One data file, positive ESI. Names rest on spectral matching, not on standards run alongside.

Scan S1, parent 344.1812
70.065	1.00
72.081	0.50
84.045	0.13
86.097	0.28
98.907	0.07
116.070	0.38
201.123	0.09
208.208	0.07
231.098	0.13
Ion C15H26N3O6+, likely [M+H]+ of C15H25N3O6; structure open. RT = 9.5 min Collision energy 50.
Peak assignments: m/z 231.098 C9H15N2O5+; m/z 201.123 C9H17N2O3+; m/z 116.070 C5H10NO2+; m/z 86.097 C5H12N+; m/z 84.045 C4H6NO+; m/z 72.081 C4H10N+; m/z 70.065 C4H8N+
Possible structures for C15H25N3O6 [M+H]+ (probability): Ile-Asp-Pro, CCC(C)C(N)C(=O)NC(CC(=O)O)C(=O)N1CCCC1C(=O)O: 0.49; Leu-Asp-Pro, CC(C)CC(N)C(=O)NC(CC(=O)O)C(=O)N1CCCC1C(=O)O: 0.11; not listed: 0.40

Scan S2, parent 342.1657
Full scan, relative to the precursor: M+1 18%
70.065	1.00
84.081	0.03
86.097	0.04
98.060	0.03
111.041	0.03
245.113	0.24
Ion C15H24N3O6+, likely [M+H]+ of C15H23N3O6; structure open. RT = 9.5 min Collision energy 50.
Peak assignments: m/z 245.113 C10H17N2O5+; m/z 70.065 C4H8N+
Possible structures for C15H23N3O6 [M+H]+ (probability): Pro-Pro-Glu, O=C(O)CCC(NC(=O)C1CCCN1C(=O)C1CCCN1)C(=O)O: 0.19; O=C(O)CC(NC(=O)C1CCN(C(=O)C2CCCN2)CC1)C(=O)O (in silico): 0.06; not listed: 0.75

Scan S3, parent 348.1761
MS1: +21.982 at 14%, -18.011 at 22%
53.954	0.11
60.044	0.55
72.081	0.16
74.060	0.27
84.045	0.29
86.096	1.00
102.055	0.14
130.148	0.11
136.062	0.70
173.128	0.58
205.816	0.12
Ion C14H26N3O7+, likely [M+H]+ of C14H25N3O7; structure open. RT = 9.5 min Collision energy 50.
Peak assignments: m/z 173.128 C8H17N2O2+; m/z 102.055 C4H8NO2+; m/z 86.096 C5H12N+; m/z 84.045 C4H6NO+; m/z 74.060 C3H8NO+; m/z 72.081 C4H10N+; m/z 60.044 C2H6NO+
Possible structures for C14H25N3O7 [M+H]+ (probability): Ser-Leu-Glu, CC(C)CC(NC(=O)C(N)CO)C(=O)NC(CCC(=O)O)C(=O)O: 0.08; Leu-Ser-Glu, CC(C)CC(N)C(=O)NC(CO)C(=O)NC(CCC(=O)O)C(=O)O: 0.05; not listed: 0.87

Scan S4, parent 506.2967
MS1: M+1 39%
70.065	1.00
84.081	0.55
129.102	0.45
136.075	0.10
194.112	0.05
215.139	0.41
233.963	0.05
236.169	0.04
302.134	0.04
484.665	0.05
Ion C25H40N5O6+, likely [M+H]+ of C25H39N5O6; structure open. RT = 9.5 min Collision energy 50.
Peak assignments: m/z 302.134 C12H20N3O6+; m/z 215.139 C10H19N2O3+; m/z 136.075 C8H10NO+; m/z 129.102 C6H13N2O+; m/z 84.081 C5H10N+; m/z 70.065 C4H8N+
Possible structures for C25H39N5O6 [M+H]+ (probability): CC(C)C(NC(=O)C1CCCN1C(=O)C(Cc1ccc(O)cc1)NC(=O)C(N)CCCCN)C(=O)O (in silico): 0.10; CC(C)C(NC(=O)C1CCCN1C(=O)C(CCCCN)NC(=O)C(N)Cc1ccc(O)cc1)C(=O)O (in silico): 0.06; not listed: 0.84

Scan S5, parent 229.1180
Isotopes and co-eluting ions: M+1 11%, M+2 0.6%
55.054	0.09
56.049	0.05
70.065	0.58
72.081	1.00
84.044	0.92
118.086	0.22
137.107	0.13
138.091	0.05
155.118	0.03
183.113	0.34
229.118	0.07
The ion is C10H17N2O4+. RT = 9.5 min Collision energy 50.
Peak assignments: m/z 229.118 precursor; m/z 183.113 C9H15N2O2+; m/z 138.091 C8H12NO+; m/z 137.107 C8H13N2+; m/z 118.086 C5H12NO2+; m/z 84.044 C4H6NO+; m/z 72.081 C4H10N+; m/z 70.065 C4H8N+; m/z 56.049 C3H6N+; m/z 55.054 C4H7+
Possible structures for C10H16N2O4 [M+H]+ (probability): Pyroglutamylvaline, CC(C)C(NC(=O)C1CCC(=O)N1)C(=O)O: 0.29; 3-(3,6-dioxo-5-propan-2-ylpiperazin-2-yl)propanoic acid, CC(C)C1NC(=O)C(CCC(=O)O)NC1=O: 0.07; not listed: 0.64

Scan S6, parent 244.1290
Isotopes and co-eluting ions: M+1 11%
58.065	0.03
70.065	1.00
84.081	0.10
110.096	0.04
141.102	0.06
The ion is C10H18N3O4+. RT = 9.5 min Collision energy 50.
Peak assignments: m/z 141.102 C7H13N2O+; m/z 84.081 C5H10N+; m/z 70.065 C4H8N+

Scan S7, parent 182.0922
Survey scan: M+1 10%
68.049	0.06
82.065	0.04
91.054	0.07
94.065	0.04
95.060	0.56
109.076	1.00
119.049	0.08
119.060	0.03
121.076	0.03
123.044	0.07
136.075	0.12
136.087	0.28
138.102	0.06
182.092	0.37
Ion C8H12N3O2+, likely [M+H]+ of C8H11N3O2; structure open. RT = 9.5 min Collision energy 50.
Peak assignments: m/z 182.092 precursor; m/z 138.102 C7H12N3+; m/z 136.087 C7H10N3+; m/z 123.044 C7H7O2+; m/z 109.076 C6H9N2+; m/z 95.060 C5H7N2+; m/z 91.054 C7H7+; m/z 82.065 C5H8N+; m/z 68.049 C4H6N+
Possible structures for C8H11N3O2 [M+H]+ (probability): CC1NC(C(=O)O)Cc2[nH]cnc21: 0.20; CC1(C(=O)O)Cc2nc[nH]c2CN1: 0.10; CC1(C(=O)O)NCCc2[nH]cnc21: 0.04; Cn1cnc2c1CC(C(=O)O)NC2: 0.03; not listed: 0.63

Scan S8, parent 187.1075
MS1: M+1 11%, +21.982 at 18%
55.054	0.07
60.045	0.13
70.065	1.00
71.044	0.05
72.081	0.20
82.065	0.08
The ion is C8H15N2O3+. May be an in-source fragment. RT = 9.5 min Collision energy 50.
Peak assignments: m/z 82.065 C5H8N+; m/z 72.081 C4H10N+; m/z 70.065 C4H8N+; m/z 60.045 C2H6NO+; m/z 55.054 C4H7+

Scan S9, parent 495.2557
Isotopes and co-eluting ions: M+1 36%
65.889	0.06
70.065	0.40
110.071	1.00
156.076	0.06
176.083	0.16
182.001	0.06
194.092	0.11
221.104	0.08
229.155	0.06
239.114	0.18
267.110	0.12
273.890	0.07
Ion C22H35N6O7+, likely [M+H]+ of C22H34N6O7; structure open. Class: Polypeptides. RT = 9.5 min Collision energy 50.
Peak assignments: m/z 267.110 C13H17NO5+•; m/z 239.114 C10H15N4O3+; m/z 229.155 C11H21N2O3+; m/z 194.092 C9H12N3O2+; m/z 176.083 C11H12O2+•; m/z 156.076 C6H10N3O2+; m/z 110.071 C5H8N3+; m/z 70.065 C4H8N+

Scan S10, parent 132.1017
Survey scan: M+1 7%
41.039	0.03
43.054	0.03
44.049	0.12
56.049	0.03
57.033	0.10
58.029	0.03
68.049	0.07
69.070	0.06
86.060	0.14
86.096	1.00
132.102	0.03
[M+H]+ of C6H13NO2. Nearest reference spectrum Leucine, CC(C)CC(N)C(=O)O; the fit is partial, so an isomer is as likely. Could also be Norleucine (CCCCC(N)C(=O)O). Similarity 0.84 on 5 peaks. RT = 9.5 min Collision energy 50.
Peak assignments: m/z 132.102 precursor; m/z 86.096 C5H12N+; m/z 69.070 C5H9+; m/z 44.049 C2H6N+; m/z 43.054 C3H7+; m/z 41.039 C3H5+

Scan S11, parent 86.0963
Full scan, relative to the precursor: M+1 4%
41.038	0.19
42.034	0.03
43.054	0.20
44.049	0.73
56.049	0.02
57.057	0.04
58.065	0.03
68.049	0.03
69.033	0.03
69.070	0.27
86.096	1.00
The ion is C5H12N+. May be an in-source fragment. RT = 9.5 min Collision energy 50.
Peak assignments: m/z 86.096 precursor; m/z 69.070 C5H9+; m/z 58.065 C3H8N+; m/z 44.049 C2H6N+; m/z 43.054 C3H7+; m/z 42.034 C2H4N+; m/z 41.038 C3H5+

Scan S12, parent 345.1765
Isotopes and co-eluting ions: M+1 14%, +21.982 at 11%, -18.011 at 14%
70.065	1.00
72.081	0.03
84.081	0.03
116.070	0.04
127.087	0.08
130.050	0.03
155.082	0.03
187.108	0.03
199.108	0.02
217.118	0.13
Ion C14H25N4O6+, likely [M+H]+ of C14H24N4O6; structure open. RT = 9.5 min Collision energy 50.
Peak assignments: m/z 217.118 C9H17N2O4+; m/z 127.087 C6H11N2O+; m/z 70.065 C4H8N+
Possible structures for C14H24N4O6 [M+H]+ (probability): CC(N)C(=O)NCC(=O)N1CCCC1C(=O)NC(C(=O)O)C(C)O (in silico): 0.09; CC(NC(=O)CN)C(=O)N1CCCC1C(=O)NC(C(=O)O)C(C)O (in silico): 0.04; not listed: 0.87

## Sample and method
Organism or sample type: Escherichia coli
MS platform: Thermo Orbitrap Exploris 240
Strain: clinical isolate
Time: 2 h
Dose: 4x MIC
Material: culture supernatant
Study: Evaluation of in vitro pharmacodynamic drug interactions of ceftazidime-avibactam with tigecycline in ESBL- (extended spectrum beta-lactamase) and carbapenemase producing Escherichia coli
